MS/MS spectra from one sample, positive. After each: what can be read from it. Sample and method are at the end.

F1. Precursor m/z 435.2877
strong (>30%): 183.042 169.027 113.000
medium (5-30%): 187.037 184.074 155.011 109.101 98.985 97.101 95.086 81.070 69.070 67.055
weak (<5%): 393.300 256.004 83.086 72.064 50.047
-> C22H44O6P+; most likely C22H43O6P as [M+H]+. No structure assigned. tR 8.1 min.
Possible structures for C22H43O6P [M+H]+ (probability): CCCCCCCCC=CCCCCCCC=COCC(O)COP(=O)(O)OC (in silico), p=0.15; none of these, p=0.85
Fragment ions: 67.055 C5H7+; 69.070 C5H9+; 81.070 C6H9+; 83.086 C6H11+; 95.086 C7H11+; 97.101 C7H13+; 98.985 H4O4P+; 109.101 C8H13+; 113.000 CH6O4P+; 155.011 C3H8O5P+; 169.027 C4H10O5P+; 183.042 C5H12O5P+; 187.037 C4H12O6P+

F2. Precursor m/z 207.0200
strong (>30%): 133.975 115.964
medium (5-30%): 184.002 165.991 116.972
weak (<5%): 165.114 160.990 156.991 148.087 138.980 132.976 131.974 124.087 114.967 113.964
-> No confident match or formula. tR 8.1 min.

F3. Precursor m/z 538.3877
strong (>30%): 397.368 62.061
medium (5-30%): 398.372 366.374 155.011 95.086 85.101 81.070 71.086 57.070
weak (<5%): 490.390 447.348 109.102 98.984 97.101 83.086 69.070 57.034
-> LPE 22:0, C27H56NO7P, [M+H]+; lysophosphatidylethanolamine by its class-specific fragments. tR 8.2 min.
Fragment ions: 57.070 C4H9+; 62.061 C2H8NO+; 71.086 C5H11+; 81.070 C6H9+; 83.086 C6H11+; 85.101 C6H13+; 95.086 C7H11+; 155.011 C3H8O5P+; 366.374 C24H48NO+; 397.368 C25H49O3+

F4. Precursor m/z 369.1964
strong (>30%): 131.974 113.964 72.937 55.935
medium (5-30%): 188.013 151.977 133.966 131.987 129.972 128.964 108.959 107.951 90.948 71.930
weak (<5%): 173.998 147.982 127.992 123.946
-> No annotation. tR 8.3 min.

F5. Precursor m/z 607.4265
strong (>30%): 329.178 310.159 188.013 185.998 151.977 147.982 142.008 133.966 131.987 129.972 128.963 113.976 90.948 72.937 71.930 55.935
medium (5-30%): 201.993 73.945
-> No confident match or formula. tR 8.3 min.

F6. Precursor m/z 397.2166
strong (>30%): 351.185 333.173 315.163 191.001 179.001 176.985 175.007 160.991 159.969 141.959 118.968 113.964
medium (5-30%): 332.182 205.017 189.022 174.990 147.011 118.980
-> Not annotated. tR 8.3 min.

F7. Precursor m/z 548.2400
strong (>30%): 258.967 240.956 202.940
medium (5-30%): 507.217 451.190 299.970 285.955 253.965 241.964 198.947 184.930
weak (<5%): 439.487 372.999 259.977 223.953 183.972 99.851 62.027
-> Unknown. tR 8.3 min.

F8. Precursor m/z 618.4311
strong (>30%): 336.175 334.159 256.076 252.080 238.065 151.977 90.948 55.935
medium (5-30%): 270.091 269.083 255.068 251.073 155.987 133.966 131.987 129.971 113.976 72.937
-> Unassigned. tR 8.4 min.

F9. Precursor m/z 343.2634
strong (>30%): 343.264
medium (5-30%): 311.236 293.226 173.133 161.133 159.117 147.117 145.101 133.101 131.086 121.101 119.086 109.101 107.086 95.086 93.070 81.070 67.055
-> Ion formula C23H35O2+; adduct and structure open. tR 8.6 min.
Fragment ions: 67.055 C5H7+; 81.070 C6H9+; 93.070 C7H9+; 95.086 C7H11+; 107.086 C8H11+; 109.101 C8H13+; 119.086 C9H11+; 121.101 C9H13+; 131.086 C10H11+; 133.101 C10H13+; 145.101 C11H13+; 147.117 C11H15+; 159.117 C12H15+; 161.133 C12H17+; 173.133 C13H17+; 293.226 C22H29+; 311.236 C22H31O+; 343.264 C23H35O2+ precursor

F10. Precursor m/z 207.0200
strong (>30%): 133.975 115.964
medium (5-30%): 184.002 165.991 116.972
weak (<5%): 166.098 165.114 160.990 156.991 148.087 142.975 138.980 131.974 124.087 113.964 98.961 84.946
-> Unassigned. tR 8.7 min.

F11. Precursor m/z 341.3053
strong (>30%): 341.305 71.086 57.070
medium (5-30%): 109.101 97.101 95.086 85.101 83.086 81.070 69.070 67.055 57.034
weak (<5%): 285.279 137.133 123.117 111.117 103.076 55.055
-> Ion formula C21H41O3+; adduct and structure open. tR 8.7 min.
Fragment ions: 55.055 C4H7+; 57.034 C3H5O+; 57.070 C4H9+; 67.055 C5H7+; 69.070 C5H9+; 71.086 C5H11+; 81.070 C6H9+; 83.086 C6H11+; 85.101 C6H13+; 95.086 C7H11+; 97.101 C7H13+; 109.101 C8H13+; 111.117 C8H15+; 123.117 C9H15+; 285.279 C18H37O2+; 341.305 C21H41O3+ precursor

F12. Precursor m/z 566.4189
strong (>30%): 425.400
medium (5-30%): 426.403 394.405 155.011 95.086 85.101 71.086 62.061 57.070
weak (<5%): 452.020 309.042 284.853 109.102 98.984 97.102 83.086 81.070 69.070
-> Level 3: LPE 24:0 | C29H60NO7P | [M+H]+. tR 8.9 min.
Fragment ions: 57.070 C4H9+; 62.061 C2H8NO+; 71.086 C5H11+; 85.101 C6H13+; 95.086 C7H11+; 155.011 C3H8O5P+; 394.405 C26H52NO+; 425.400 C27H53O3+

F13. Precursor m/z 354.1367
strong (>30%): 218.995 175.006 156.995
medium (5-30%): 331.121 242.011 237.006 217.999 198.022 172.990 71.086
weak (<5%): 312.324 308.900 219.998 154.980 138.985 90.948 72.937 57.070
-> No annotation. tR 9.0 min.

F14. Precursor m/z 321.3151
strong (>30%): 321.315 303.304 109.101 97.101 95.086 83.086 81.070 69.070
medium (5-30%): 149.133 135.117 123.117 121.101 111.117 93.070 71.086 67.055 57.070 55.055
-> Ion formula C22H41O+; adduct and structure open. tR 9.1 min.
Fragment ions: 55.055 C4H7+; 57.070 C4H9+; 67.055 C5H7+; 69.070 C5H9+; 71.086 C5H11+; 81.070 C6H9+; 83.086 C6H11+; 93.070 C7H9+; 95.086 C7H11+; 97.101 C7H13+; 109.101 C8H13+; 111.117 C8H15+; 121.101 C9H13+; 123.117 C9H15+; 135.117 C10H15+; 149.133 C11H17+; 303.304 C22H39+; 321.315 C22H41O+ precursor

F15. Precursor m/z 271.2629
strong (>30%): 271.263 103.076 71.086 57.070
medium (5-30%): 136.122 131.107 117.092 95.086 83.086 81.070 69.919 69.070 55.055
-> C17H35O2+; most likely C17H34O2 as [M+H]+. No structure assigned. tR 9.2 min.
Fragment ions: 55.055 C4H7+; 57.070 C4H9+; 69.070 C5H9+; 71.086 C5H11+; 81.070 C6H9+; 83.086 C6H11+; 95.086 C7H11+; 103.076 C5H11O2+; 117.092 C6H13O2+; 131.107 C7H15O2+; 271.263 C17H35O2+ precursor

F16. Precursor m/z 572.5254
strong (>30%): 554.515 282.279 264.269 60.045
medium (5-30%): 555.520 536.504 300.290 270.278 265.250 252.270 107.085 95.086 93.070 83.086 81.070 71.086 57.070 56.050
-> C34H70NO5+; most likely C34H69NO5 as [M+H]+. No structure assigned. tR 9.2 min.
Fragment ions: 56.050 C3H6N+; 57.070 C4H9+; 60.045 C2H6NO+; 71.086 C5H11+; 81.070 C6H9+; 83.086 C6H11+; 93.070 C7H9+; 95.086 C7H11+; 107.085 C8H11+; 252.270 C17H34N+; 264.269 C18H34N+; 270.278 C17H36NO+; 282.279 C18H36NO+; 300.290 C18H38NO2+; 536.504 C34H66NO3+; 554.515 C34H68NO4+

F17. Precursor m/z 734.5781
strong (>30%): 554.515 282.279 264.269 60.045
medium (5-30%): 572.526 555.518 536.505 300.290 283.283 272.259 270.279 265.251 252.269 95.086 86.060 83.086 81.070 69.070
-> C40H80NO10+; most likely C40H79NO10 as [M+H]+. No structure assigned. tR 9.2 min.
Fragment ions: 60.045 C2H6NO+; 69.070 C5H9+; 81.070 C6H9+; 83.086 C6H11+; 86.060 C4H8NO+; 95.086 C7H11+; 252.269 C17H34N+; 264.269 C18H34N+; 270.279 C17H36NO+; 272.259 C16H34NO2+; 282.279 C18H36NO+; 300.290 C18H38NO2+; 536.505 C34H66NO3+; 554.515 C34H68NO4+; 572.526 C34H70NO5+

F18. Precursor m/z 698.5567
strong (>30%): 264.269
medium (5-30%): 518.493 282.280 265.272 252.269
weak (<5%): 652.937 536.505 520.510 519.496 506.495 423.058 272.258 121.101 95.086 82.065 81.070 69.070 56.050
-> Level 3: HexCer 18:1;O2/16:1 | C40H75NO8 | [M+H]+. tR 9.5 min.
Fragment ions: 81.070 C6H9+; 95.086 C7H11+; 252.269 C17H34N+; 264.269 C18H34N+; 282.280 C18H36NO+; 518.493 C34H64NO2+

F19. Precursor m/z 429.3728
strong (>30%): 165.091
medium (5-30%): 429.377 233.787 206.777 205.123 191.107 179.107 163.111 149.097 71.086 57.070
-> Ion formula C29H49O2+; adduct and structure open. tR 9.7 min.
Fragment ions: 57.070 C4H9+; 71.086 C5H11+; 149.097 C10H13O+; 163.111 C11H15O+; 165.091 C10H13O2+; 179.107 C11H15O2+; 191.107 C12H15O2+; 205.123 C13H17O2+; 429.377 C29H49O2+ precursor

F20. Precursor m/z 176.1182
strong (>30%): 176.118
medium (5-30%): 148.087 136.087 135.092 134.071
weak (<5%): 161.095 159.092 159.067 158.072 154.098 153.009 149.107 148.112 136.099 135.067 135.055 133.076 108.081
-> Ion formula C10H14N3+; adduct and structure open. tR 11.8 min.
Fragment ions: 108.081 C7H10N+; 133.076 C8H9N2+; 134.071 C7H8N3+; 135.092 C8H11N2+; 136.087 C7H10N3+; 136.099 C8H12N2+•; 148.087 C8H10N3+; 149.107 C9H13N2+; 159.092 C10H11N2+; 161.095 C9H11N3+•; 176.118 C10H14N3+ precursor

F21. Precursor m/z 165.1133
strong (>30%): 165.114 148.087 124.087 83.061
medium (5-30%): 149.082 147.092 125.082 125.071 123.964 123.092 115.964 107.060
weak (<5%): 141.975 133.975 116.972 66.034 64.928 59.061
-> Ion formula C8H13N4+; adduct and structure open. tR 11.8 min.
Fragment ions: 59.061 C2H7N2+; 66.034 C4H4N+; 83.061 C4H7N2+; 107.060 C6H7N2+; 123.092 C7H11N2+; 124.087 C6H10N3+; 125.082 C5H9N4+; 148.087 C8H10N3+; 149.082 C7H9N4+; 165.114 C8H13N4+ precursor

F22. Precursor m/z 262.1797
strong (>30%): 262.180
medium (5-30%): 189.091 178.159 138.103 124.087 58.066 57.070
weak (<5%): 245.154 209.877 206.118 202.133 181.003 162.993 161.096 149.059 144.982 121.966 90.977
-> Ion formula C16H24NO2+; adduct and structure open. tR 11.8 min.
Fragment ions: 57.070 C4H9+; 58.066 C3H8N+; 161.096 C11H13O+; 178.159 C12H20N+; 189.091 C12H13O2+; 206.118 C12H16NO2+; 245.154 C16H21O2+; 262.180 C16H24NO2+ precursor

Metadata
Organism or sample type: Mus musculus
Acquired on: Q Exactive
Preparation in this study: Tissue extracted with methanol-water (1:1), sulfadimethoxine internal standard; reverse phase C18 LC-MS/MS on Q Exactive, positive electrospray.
Extract: methanol-water (1:1)
Material: ileum
Method: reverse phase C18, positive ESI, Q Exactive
Title: ABX 3D Mouse Plates 1-16
